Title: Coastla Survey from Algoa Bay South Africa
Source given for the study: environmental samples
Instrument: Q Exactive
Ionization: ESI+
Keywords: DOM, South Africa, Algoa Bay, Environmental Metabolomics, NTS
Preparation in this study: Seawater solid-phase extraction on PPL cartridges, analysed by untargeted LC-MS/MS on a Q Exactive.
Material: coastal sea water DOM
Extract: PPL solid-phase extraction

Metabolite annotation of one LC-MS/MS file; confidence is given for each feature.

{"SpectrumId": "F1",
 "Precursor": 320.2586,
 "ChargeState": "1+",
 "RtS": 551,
 "peak_list": [[81.0706,36,"C6H9+"],[91.0549,12,"C7H7+"],[93.0704,18,"C7H9+"],[95.0862,17,"C7H11+"],[107.0861,15,"C8H11+"],[112.0762,14,"C6H10NO+"],[119.0859,13,"C9H11+"],[121.0651,14,"C8H9O+"],[130.0865,31,"C6H12NO2+"],[131.0862,12,"C10H11+"],[138.0915,18,"C8H12NO+"],[182.1185,15,"C10H16NO2+"],[302.2473,14],[320.2591,100,"precursor"]]}
The ion is C20H34NO2+.

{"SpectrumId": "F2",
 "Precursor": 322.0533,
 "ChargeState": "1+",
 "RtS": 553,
 "peak_list": [[107.0495,17],[198.2217,3],[233.0834,5,"C16H11NO+•"],[234.0914,5,"C16H12NO+ (C2O2S lost)"],[261.0786,3,"C17H11NO2+•"],[273.0784,21,"C18H11NO2+•"],[274.0862,6,"C18H12NO2+ (OS lost)"],[276.0478,13,"C17H10NOS+ (CH2O2 lost)"],[277.0539,3],[278.0631,6,"C17H12NOS+ (CO2 lost)"],[294.0583,3,"C17H12NO2S+ (CO lost)"],[304.0426,8,"C18H10NO2S+ (H2O lost)"],[304.2634,4],[322.0533,100,"precursor"]]}
The ion is C18H12NO3S+.

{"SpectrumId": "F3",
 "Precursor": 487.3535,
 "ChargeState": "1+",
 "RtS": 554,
 "peak_list": [[81.0705,19,"C6H9+"],[91.0548,18,"C7H7+"],[93.0703,13,"C7H9+"],[95.0861,17,"C7H11+"],[100.0762,49,"C5H10NO+"],[105.0704,11,"C8H9+"],[119.0858,11,"C9H11+"],[130.0501,16,"C5H8NO3+"],[131.0858,12,"C10H11+"],[174.0915,31,"C11H12NO+"],[278.2480,100,"C18H32NO+"],[296.2585,92,"C18H34NO2+"],[470.3266,31,"C29H44NO4+ (NH3 lost)"],[487.3497,38,"precursor"]]}
The ion is C29H47N2O4+.

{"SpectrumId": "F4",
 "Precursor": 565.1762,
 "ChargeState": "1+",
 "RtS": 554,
 "peak_list": [[107.0495,10,"C7H7O+"],[121.0286,7,"C7H5O2+"],[274.0860,7,"C18H12NO2+"],[314.0812,10,"C20H12NO3+"],[397.1331,5],[398.1417,9],[401.1285,11,"C27H17N2O2+"],[403.1442,7,"C27H19N2O2+"],[413.1296,5,"C28H17N2O2+"],[414.1368,5],[425.1284,5,"C29H17N2O2+"],[491.1760,26,"C34H23N2O2+ (C2H2O3 lost)"],[519.1711,34,"C35H23N2O3+ (CH2O2 lost)"],[547.1656,100,"C36H23N2O4+ (H2O lost)"]]}
Likely formula C36H24N2O5 ([M+H]+, ion C36H25N2O5+). Class: Indoles and derivatives.
Ranked candidates for C36H24N2O5 [M+H]+: O=C1C(=Cc2ccc(O)cc2)c2[nH]c3ccccc3c2C1=C1C(=O)C(O)(Cc2ccc(O)cc2)c2[nH]c3ccccc3c21 (0.24); O=C1C(=Cc2ccc(O)cc2)c2[nH]c3ccccc3c2C1=C1C(=O)C(O)(C(O)c2ccccc2)c2[nH]c3ccccc3c21 (in silico) (0.06); none of these (0.70)

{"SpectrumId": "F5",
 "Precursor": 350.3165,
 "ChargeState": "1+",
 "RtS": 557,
 "peak_list": [[81.0705,17,"C6H9+"],[95.0860,7,"C7H11+"],[107.0858,3],[109.1015,6,"C8H13+"],[121.1014,3],[123.1170,3],[149.1325,6,"C11H17+"],[163.1481,8,"C12H19+"],[191.1793,6,"C14H23+"],[332.3060,100,"C21H38N3+ (H2O lost)"],[350.3165,95,"precursor"]]}
Likely formula C21H39N3O ([M+H]+, ion C21H40N3O+). Class: Prenol lipids.
